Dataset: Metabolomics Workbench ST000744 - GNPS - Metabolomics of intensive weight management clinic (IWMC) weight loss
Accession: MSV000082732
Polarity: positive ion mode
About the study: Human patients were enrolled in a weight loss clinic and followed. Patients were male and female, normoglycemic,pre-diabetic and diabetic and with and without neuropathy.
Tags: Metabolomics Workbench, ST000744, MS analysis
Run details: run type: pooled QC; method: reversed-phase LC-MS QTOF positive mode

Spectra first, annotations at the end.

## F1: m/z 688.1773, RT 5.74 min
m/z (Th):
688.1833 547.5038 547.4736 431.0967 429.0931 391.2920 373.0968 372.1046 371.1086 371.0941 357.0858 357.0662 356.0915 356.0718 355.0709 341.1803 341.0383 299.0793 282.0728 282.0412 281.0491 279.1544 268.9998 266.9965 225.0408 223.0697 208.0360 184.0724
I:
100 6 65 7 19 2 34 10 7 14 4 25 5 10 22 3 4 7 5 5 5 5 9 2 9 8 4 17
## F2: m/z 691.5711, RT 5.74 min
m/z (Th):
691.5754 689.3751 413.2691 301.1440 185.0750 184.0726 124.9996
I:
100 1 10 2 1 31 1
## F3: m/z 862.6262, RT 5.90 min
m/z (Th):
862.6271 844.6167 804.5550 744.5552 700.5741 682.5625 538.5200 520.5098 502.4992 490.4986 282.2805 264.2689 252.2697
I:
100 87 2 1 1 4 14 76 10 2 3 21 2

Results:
F1 (688.1773): Not annotated.
F2 (691.5711): Level 3: SM 33:0;O2 | C38H79N2O6P | [M+H]+.
Annotated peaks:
  184.0726: C5H15NO4P+
  691.5754: precursor
F3 (862.6262): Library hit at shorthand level: Hex2Cer 18:1;O2/16:0 | C46H87NO13 | [M+H]+.
Annotated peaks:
  252.2697: C17H34N+
  264.2689: C18H34N+
  282.2805: C18H36NO+
  490.4986: C33H64NO+
  502.4992: C34H64NO+
  520.5098: C34H66NO2+
  538.5200: C34H68NO3+
  682.5625: C40H76NO7+ (loss of C6H12O6)
  700.5741: C40H78NO8+ (loss of C6H10O5)
  844.6167: C46H86NO12+ (loss of H2O)
  862.6271: precursor
